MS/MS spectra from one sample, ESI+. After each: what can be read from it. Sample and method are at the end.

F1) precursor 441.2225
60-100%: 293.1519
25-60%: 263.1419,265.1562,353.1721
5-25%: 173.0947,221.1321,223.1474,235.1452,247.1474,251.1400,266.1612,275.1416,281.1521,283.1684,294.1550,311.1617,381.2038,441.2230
The ion is C26H33O6+. Retention 8.6 min.
Peak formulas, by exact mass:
  173.0947 = C12H13O+
  221.1321 = C17H17+
  223.1474 = C17H19+
  235.1452 = C18H19+
  247.1474 = C19H19+ loss of C7H14O6
  251.1400 = C18H19O+ loss of C8H14O5
  263.1419 = C19H19O+ loss of C7H14O5
  265.1562 = C19H21O+ loss of C7H12O5
  275.1416 = C20H19O+ loss of C6H14O5
  281.1521 = C19H21O2+ loss of C7H12O4
  283.1684 = C19H23O2+ loss of C7H10O4
  293.1519 = C20H21O2+ loss of C6H12O4
  311.1617 = C20H23O3+ loss of C6H10O3
  353.1721 = C22H25O4+ loss of C4H8O2
  381.2038 = C24H29O4+ loss of C2H4O2
  441.2230 = C26H33O6+ precursor

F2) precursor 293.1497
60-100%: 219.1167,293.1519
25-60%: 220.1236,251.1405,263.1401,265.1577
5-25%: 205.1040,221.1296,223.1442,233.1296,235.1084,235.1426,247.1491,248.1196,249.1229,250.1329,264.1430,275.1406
The ion is C20H21O2+. Retention 8.7 min.
Peak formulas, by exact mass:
  219.1167 = C17H15+ loss of C3H6O2
  221.1296 = C17H17+ loss of C3H4O2
  233.1296 = C18H17+ loss of C2H4O2
  247.1491 = C19H19+ loss of CH2O2
  251.1405 = C18H19O+ loss of C2H2O
  263.1401 = C19H19O+ loss of CH2O
  265.1577 = C19H21O+ loss of CO
  275.1406 = C20H19O+ loss of H2O
  293.1519 = C20H21O2+ precursor

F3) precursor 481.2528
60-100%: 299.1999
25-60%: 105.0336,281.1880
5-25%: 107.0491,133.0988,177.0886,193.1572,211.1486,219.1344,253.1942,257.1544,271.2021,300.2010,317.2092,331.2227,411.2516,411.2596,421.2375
The ion is C29H37O6+. Retention 8.7 min.
Peak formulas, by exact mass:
  105.0336 = C7H5O+
  107.0491 = C7H7O+
  177.0886 = C11H13O2+
  193.1572 = C13H21O+
  211.1486 = C16H19+
  253.1942 = C19H25+
  257.1544 = C17H21O2+
  271.2021 = C19H27O+
  281.1880 = C20H25O+
  299.1999 = C20H27O2+ loss of C9H10O4
  317.2092 = C20H29O3+ loss of C9H8O3
  331.2227 = C21H31O3+ loss of C8H6O3
  411.2516 = C26H35O4+ loss of C3H2O2
  421.2375 = C27H33O4+ loss of C2H4O2

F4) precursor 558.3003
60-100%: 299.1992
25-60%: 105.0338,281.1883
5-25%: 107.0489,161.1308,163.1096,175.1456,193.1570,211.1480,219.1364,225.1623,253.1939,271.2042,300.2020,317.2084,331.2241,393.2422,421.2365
Ion C31H44NO8+, likely [M+NH4]+ of C31H40O8; structure open. Retention 8.8 min.
Peak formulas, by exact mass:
  105.0338 = C7H5O+
  107.0489 = C7H7O+
  161.1308 = C12H17+
  163.1096 = C11H15O+
  193.1570 = C13H21O+
  211.1480 = C16H19+
  219.1364 = C14H19O2+
  225.1623 = C17H21+
  253.1939 = C19H25+
  271.2042 = C19H27O+
  281.1883 = C20H25O+
  299.1992 = C20H27O2+
  317.2084 = C20H29O3+
  331.2241 = C21H31O3+
  393.2422 = C26H33O3+ loss of C5H11NO5
  421.2365 = C27H33O4+ loss of C4H11NO4

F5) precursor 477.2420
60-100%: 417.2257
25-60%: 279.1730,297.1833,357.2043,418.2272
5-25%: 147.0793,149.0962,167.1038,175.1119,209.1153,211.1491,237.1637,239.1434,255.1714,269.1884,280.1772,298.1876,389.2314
Ion C26H37O8+, likely [M+H]+ of C26H36O8; structure open. Retention 8.9 min.
Peak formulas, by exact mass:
  147.0793 = C10H11O+
  149.0962 = C10H13O+
  175.1119 = C12H15O+
  209.1153 = C12H17O3+
  211.1491 = C16H19+
  237.1637 = C18H21+
  239.1434 = C17H19O+
  255.1714 = C18H23O+
  269.1884 = C19H25O+
  279.1730 = C20H23O+ loss of C6H14O7
  297.1833 = C20H25O2+ loss of C6H12O6
  357.2043 = C22H29O4+ loss of C4H8O4
  389.2314 = C23H33O5+ loss of C3H4O3
  417.2257 = C24H33O6+ loss of C2H4O2

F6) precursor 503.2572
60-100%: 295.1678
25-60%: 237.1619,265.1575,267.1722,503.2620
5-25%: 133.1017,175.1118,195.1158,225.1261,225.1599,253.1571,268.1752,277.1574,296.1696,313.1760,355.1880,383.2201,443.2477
The ion is C28H39O8+. Likely class: Prenol lipids. Retention 9.2 min.
Peak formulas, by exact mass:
  133.1017 = C10H13+
  175.1118 = C12H15O+
  195.1158 = C15H15+
  225.1261 = C16H17O+
  237.1619 = C18H21+
  253.1571 = C18H21O+
  265.1575 = C19H21O+
  267.1722 = C19H23O+
  277.1574 = C20H21O+
  295.1678 = C20H23O2+
  313.1760 = C20H25O3+ loss of C8H14O5
  355.1880 = C22H27O4+ loss of C6H12O4
  383.2201 = C24H31O4+ loss of C4H8O4
  503.2620 = C28H39O8+ precursor

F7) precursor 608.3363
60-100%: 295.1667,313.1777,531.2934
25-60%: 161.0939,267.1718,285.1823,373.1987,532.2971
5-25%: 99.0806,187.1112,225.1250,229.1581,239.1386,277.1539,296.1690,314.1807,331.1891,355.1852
Ion C32H50NO10+, likely [M+NH4]+ of C32H46O10; structure open. Retention 9.2 min.
Peak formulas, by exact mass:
  99.0806 = C6H11O+
  161.0939 = C11H13O+
  187.1112 = C13H15O+
  225.1250 = C16H17O+
  229.1581 = C16H21O+
  267.1718 = C19H23O+
  285.1823 = C19H25O2+
  295.1667 = C20H23O2+
  313.1777 = C20H25O3+
  331.1891 = C20H27O4+
  373.1987 = C22H29O5+
  531.2934 = C30H43O8+ loss of C2H7NO2

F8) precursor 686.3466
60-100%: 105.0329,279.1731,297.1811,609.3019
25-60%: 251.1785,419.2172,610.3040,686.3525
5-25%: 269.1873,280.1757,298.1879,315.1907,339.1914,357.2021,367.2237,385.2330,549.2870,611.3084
The ion is C37H52NO11+. Retention 9.3 min.
Peak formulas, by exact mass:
  105.0329 = C7H5O+
  251.1785 = C19H23+
  269.1873 = C19H25O+
  279.1731 = C20H23O+
  297.1811 = C20H25O2+
  298.1879 = C12H28NO7+
  339.1914 = C22H27O3+
  357.2021 = C22H29O4+
  367.2237 = C24H31O3+
  385.2330 = C24H33O4+
  419.2172 = C27H31O4+
  549.2870 = C33H41O7+ loss of C4H11NO4
  609.3019 = C35H45O9+ loss of C2H7NO2
  686.3525 = C37H52NO11+ precursor

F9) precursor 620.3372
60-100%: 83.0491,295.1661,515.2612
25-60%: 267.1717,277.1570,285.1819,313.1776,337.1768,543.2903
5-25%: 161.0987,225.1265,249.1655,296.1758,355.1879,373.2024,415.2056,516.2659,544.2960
Ion C33H50NO10+, likely [M+NH4]+ of C33H46O10; structure open. Retention 9.5 min.
Peak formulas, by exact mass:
  83.0491 = C5H7O+
  225.1265 = C16H17O+
  249.1655 = C19H21+
  267.1717 = C19H23O+
  277.1570 = C20H21O+
  285.1819 = C19H25O2+
  295.1661 = C20H23O2+
  313.1776 = C20H25O3+
  337.1768 = C22H25O3+
  355.1879 = C22H27O4+
  515.2612 = C29H39O8+ loss of C4H11NO2
  543.2903 = C31H43O8+ loss of C2H7NO2

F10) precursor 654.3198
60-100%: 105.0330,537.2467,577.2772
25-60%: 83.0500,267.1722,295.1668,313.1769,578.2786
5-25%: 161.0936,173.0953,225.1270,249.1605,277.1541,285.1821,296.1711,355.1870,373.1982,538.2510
The ion is C36H48NO10+. Retention 9.9 min.
Peak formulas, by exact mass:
  83.0500 = C5H7O+
  105.0330 = C7H5O+
  173.0953 = C12H13O+
  225.1270 = C16H17O+
  249.1605 = C19H21+
  267.1722 = C19H23O+
  285.1821 = C19H25O2+
  295.1668 = C20H23O2+
  313.1769 = C20H25O3+
  355.1870 = C22H27O4+
  373.1982 = C22H29O5+
  537.2467 = C31H37O8+ loss of C5H11NO2
  577.2772 = C34H41O8+ loss of C2H7NO2

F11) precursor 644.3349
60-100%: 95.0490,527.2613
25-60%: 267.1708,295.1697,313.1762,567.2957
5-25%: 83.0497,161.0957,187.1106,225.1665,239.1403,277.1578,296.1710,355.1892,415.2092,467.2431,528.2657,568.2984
Ion C35H50NO10+, likely [M+NH4]+ of C35H46O10; structure open. Retention 10.0 min.
Peak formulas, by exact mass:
  83.0497 = C5H7O+
  95.0490 = C6H7O+
  161.0957 = C11H13O+
  187.1106 = C13H15O+
  239.1403 = C17H19O+
  267.1708 = C19H23O+
  277.1578 = C20H21O+
  295.1697 = C20H23O2+
  313.1762 = C20H25O3+
  355.1892 = C22H27O4+
  415.2092 = C24H31O6+
  467.2431 = C28H35O6+ loss of C7H15NO4
  527.2613 = C30H39O8+ loss of C5H11NO2
  567.2957 = C33H43O8+ loss of C2H7NO2

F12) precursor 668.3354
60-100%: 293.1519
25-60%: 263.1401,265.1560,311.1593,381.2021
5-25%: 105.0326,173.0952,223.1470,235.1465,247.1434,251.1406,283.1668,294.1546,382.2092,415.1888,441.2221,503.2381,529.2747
The ion is C37H50NO10+. Likely class: Prenol lipids. Retention 10.2 min.
Peak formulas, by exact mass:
  105.0326 = C7H5O+
  173.0952 = C12H13O+
  223.1470 = C17H19+
  235.1465 = C18H19+
  251.1406 = C18H19O+
  263.1401 = C19H19O+
  265.1560 = C19H21O+
  283.1668 = C19H23O2+
  293.1519 = C20H21O2+
  381.2021 = C24H29O4+
  382.2092 = C16H32NO9+
  415.1888 = C27H27O4+
  441.2221 = C26H33O6+
  503.2381 = C31H35O6+ loss of C6H15NO4
  529.2747 = C30H41O8+ loss of C7H9NO2

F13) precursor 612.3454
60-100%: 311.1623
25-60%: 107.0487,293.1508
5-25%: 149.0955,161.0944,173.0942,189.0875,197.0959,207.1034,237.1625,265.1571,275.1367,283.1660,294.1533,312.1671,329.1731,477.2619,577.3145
Ion C35H50NO8+, likely [M+NH4]+ of C35H46O8; structure open. Retention 10.2 min.
Peak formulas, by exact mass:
  107.0487 = C7H7O+
  149.0955 = C10H13O+
  161.0944 = C11H13O+
  173.0942 = C12H13O+
  197.0959 = C14H13O+
  237.1625 = C18H21+
  265.1571 = C19H21O+
  283.1660 = C19H23O2+
  293.1508 = C20H21O2+
  311.1623 = C20H23O3+
  329.1731 = C20H25O4+
  477.2619 = C30H37O5+ loss of C5H13NO3
  577.3145 = C35H45O7+ loss of H2O + NH3

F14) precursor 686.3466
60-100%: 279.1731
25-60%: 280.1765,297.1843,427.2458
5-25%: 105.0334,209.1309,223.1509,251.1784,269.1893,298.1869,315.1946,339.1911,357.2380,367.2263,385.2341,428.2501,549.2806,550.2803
Ion C37H52NO11+, likely [M+NH4]+ of C37H48O11; structure open. Retention 10.4 min.
Peak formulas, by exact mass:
  105.0334 = C7H5O+
  209.1309 = C16H17+
  223.1509 = C10H23O5+
  251.1784 = C19H23+
  269.1893 = C19H25O+
  279.1731 = C20H23O+
  297.1843 = C20H25O2+
  315.1946 = C20H27O3+
  339.1911 = C22H27O3+
  357.2380 = C23H33O3+
  367.2263 = C24H31O3+
  385.2341 = C24H33O4+
  427.2458 = C26H35O5+
  549.2806 = C33H41O7+ loss of C4H11NO4
  550.2803 = C32H40NO7+ loss of C5H12O4

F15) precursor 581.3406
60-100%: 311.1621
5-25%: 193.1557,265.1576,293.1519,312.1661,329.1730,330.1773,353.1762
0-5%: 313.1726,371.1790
The ion is C35H49O7+. Retention 10.8 min.
Peak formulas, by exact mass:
  265.1576 = C19H21O+
  293.1519 = C20H21O2+
  311.1621 = C20H23O3+
  329.1730 = C20H25O4+
  353.1762 = C22H25O4+

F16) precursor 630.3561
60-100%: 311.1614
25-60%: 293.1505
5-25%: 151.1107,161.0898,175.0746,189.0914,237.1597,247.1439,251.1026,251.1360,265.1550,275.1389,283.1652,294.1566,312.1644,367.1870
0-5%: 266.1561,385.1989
Ion C35H52NO9+, likely [M+NH4]+ of C35H48O9; structure open. Retention 11.1 min.
Peak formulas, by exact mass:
  151.1107 = C10H15O+
  175.0746 = C11H11O2+
  189.0914 = C12H13O2+
  265.1550 = C19H21O+
  293.1505 = C20H21O2+
  311.1614 = C20H23O3+
  367.1870 = C23H27O4+
  385.1989 = C23H29O5+

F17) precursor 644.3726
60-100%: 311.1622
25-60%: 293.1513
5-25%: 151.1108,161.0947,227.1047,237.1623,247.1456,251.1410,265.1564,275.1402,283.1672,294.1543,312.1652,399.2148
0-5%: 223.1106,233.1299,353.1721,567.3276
Ion C36H54NO9+, likely [M+NH4]+ of C36H50O9; structure open. Retention 11.8 min.
Peak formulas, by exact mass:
  151.1108 = C10H15O+
  161.0947 = C11H13O+
  223.1106 = C16H15O+
  227.1047 = C15H15O2+
  233.1299 = C18H17+
  237.1623 = C18H21+
  247.1456 = C19H19+
  251.1410 = C18H19O+
  265.1564 = C19H21O+
  275.1402 = C20H19O+
  283.1672 = C19H23O2+
  293.1513 = C20H21O2+
  311.1622 = C20H23O3+
  353.1721 = C22H25O4+
  399.2148 = C24H31O5+
  567.3276 = C34H47O7+ loss of C2H7NO2

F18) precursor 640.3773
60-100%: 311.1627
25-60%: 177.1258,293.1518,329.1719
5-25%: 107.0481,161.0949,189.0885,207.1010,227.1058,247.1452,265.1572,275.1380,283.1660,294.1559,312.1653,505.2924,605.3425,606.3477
Ion C37H54NO8+, likely [M+NH4]+ of C37H50O8; structure open. Retention 11.9 min.
Peak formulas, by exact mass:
  107.0481 = C7H7O+
  161.0949 = C11H13O+
  177.1258 = C12H17O+
  189.0885 = C12H13O2+
  207.1010 = C12H15O3+
  227.1058 = C15H15O2+
  247.1452 = C19H19+
  265.1572 = C19H21O+
  283.1660 = C19H23O2+
  293.1518 = C20H21O2+
  311.1627 = C20H23O3+
  329.1719 = C20H25O4+
  505.2924 = C32H41O5+ loss of C5H13NO3
  605.3425 = C37H49O7+ loss of H2O + NH3

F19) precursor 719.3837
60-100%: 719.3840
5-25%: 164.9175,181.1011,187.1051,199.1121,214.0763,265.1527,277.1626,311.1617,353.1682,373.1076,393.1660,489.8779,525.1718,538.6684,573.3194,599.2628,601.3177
Not annotated. Retention 12.2 min.

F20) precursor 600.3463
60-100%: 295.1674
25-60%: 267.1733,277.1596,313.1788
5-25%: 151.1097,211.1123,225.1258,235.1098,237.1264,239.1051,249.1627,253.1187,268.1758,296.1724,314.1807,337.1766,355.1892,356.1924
Ion C34H50NO8+, likely [M+NH4]+ of C34H46O8; structure open. Likely class: Prenol lipids. Retention 12.4 min.
Peak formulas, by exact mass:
  151.1097 = C10H15O+
  211.1123 = C15H15O+
  225.1258 = C16H17O+
  235.1098 = C17H15O+
  237.1264 = C17H17O+
  239.1051 = C16H15O2+
  249.1627 = C19H21+
  267.1733 = C19H23O+
  277.1596 = C20H21O+
  295.1674 = C20H23O2+
  313.1788 = C20H25O3+
  337.1766 = C22H25O3+
  355.1892 = C22H27O4+

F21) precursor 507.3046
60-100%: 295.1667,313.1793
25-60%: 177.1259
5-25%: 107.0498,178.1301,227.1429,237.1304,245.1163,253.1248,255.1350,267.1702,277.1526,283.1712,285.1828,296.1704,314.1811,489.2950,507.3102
The ion is C32H43O5+. Retention 12.6 min.
Peak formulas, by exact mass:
  107.0498 = C7H7O+
  177.1259 = C12H17O+
  227.1429 = C16H19O+
  245.1163 = C15H17O3+
  253.1248 = C17H17O2+
  255.1350 = C17H19O2+
  283.1712 = C19H23O2+
  285.1828 = C19H25O2+
  295.1667 = C20H23O2+
  313.1793 = C20H25O3+ loss of C12H18O2
  489.2950 = C32H41O4+ loss of H2O
  507.3102 = C32H43O5+ precursor

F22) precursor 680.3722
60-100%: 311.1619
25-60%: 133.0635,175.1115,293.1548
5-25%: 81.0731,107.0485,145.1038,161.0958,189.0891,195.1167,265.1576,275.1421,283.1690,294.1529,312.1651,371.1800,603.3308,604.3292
Ion C39H54NO9+, likely [M+NH4]+ of C39H50O9; structure open. Likely class: Prenol lipids. Retention 12.6 min.
Peak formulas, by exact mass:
  107.0485 = C7H7O+
  133.0635 = C9H9O+
  161.0958 = C11H13O+
  175.1115 = C12H15O+
  189.0891 = C12H13O2+
  195.1167 = C15H15+
  265.1576 = C19H21O+
  275.1421 = C20H19O+
  283.1690 = C19H23O2+
  293.1548 = C20H21O2+
  294.1529 = C12H24NO7+
  311.1619 = C20H23O3+
  371.1800 = C29H23+
  603.3308 = C37H47O7+ loss of C2H7NO2
  604.3292 = C36H46NO7+ loss of C3H8O2

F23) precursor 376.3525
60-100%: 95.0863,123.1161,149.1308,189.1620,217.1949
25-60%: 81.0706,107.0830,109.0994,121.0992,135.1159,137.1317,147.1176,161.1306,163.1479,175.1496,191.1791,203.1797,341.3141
The ion is C25H46NO+. Retention 14.3 min.
Peak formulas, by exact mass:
  81.0706 = C6H9+
  95.0863 = C7H11+
  109.0994 = C8H13+
  121.0992 = C9H13+
  123.1161 = C9H15+
  135.1159 = C10H15+
  137.1317 = C10H17+
  147.1176 = C11H15+
  149.1308 = C11H17+
  161.1306 = C12H17+
  163.1479 = C12H19+
  175.1496 = C13H19+
  189.1620 = C14H21+ loss of C11H25NO
  191.1791 = C14H23+ loss of C11H23NO
  203.1797 = C15H23+ loss of C10H23NO
  217.1949 = C16H25+ loss of C9H21NO

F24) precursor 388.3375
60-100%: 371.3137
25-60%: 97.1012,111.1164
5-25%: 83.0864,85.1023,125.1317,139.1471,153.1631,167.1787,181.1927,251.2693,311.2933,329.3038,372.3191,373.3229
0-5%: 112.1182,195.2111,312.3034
Ion C22H46NO4+, likely [M+NH4]+ of C22H42O4; structure open. Retention 14.4 min.
Peak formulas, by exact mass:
  83.0864 = C6H11+
  85.1023 = C6H13+
  97.1012 = C7H13+
  111.1164 = C8H15+
  125.1317 = C9H17+
  139.1471 = C10H19+
  153.1631 = C11H21+
  167.1787 = C12H23+
  181.1927 = C13H25+
  195.2111 = C14H27+ loss of C8H19NO4
  311.2933 = C20H39O2+ loss of C2H7NO2
  329.3038 = C20H41O3+ loss of C2H5NO
  371.3137 = C22H43O4+ loss of NH3

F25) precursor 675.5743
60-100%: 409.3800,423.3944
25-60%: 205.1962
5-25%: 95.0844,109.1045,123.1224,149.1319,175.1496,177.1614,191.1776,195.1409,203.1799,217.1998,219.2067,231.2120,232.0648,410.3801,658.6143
Not annotated. Retention 15.7 min.

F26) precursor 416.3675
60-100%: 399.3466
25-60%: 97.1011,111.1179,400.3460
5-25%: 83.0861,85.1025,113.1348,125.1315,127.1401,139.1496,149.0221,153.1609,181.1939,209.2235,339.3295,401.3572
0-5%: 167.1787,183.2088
The ion is C24H50NO4+. Retention 15.9 min.
Peak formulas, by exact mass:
  83.0861 = C6H11+
  85.1025 = C6H13+
  97.1011 = C7H13+
  111.1179 = C8H15+
  125.1315 = C9H17+
  139.1496 = C10H19+
  167.1787 = C12H23+
  181.1939 = C13H25+
  183.2088 = C13H27+
  209.2235 = C15H29+
  399.3466 = C24H47O4+ loss of NH3
  400.3460 = C23H46NO4+ loss of CH4

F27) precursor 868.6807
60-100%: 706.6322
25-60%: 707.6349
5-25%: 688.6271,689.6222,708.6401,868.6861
No annotation. Retention 17.0 min.

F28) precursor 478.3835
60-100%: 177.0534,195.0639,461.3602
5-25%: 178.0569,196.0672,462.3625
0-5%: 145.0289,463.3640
Ion C29H52NO4+, likely [M+NH4]+ of C29H48O4; structure open. Retention 17.4 min.
Structure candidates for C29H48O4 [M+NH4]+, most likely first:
  nonadecyl (E)-3-(4-hydroxy-3-methoxyphenyl)prop-2-enoate, CCCCCCCCCCCCCCCCCCCOC(=O)C=Cc1ccc(O)c(OC)c1 0.43
  something else 0.57
Peak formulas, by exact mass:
  177.0534 = C10H9O3+
  195.0639 = C10H11O4+
  461.3602 = C29H49O4+ loss of NH3

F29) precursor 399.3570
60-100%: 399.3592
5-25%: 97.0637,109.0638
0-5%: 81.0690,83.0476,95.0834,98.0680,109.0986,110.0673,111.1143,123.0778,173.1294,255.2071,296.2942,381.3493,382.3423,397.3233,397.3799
The ion is C28H47O+. Retention 17.5 min.
Peak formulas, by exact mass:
  81.0690 = C6H9+
  83.0476 = C5H7O+
  97.0637 = C6H9O+
  109.0638 = C7H9O+
  381.3493 = C28H45+ loss of H2O
  399.3592 = C28H47O+ precursor

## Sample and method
Instrument: Maxis II q-TOF
Preparation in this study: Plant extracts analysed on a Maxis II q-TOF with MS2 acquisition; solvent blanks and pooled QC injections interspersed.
Sample metadata: run type: pooled QC
Study: Various plant parts
Tags: Euphorbia, LC-MS
Accession: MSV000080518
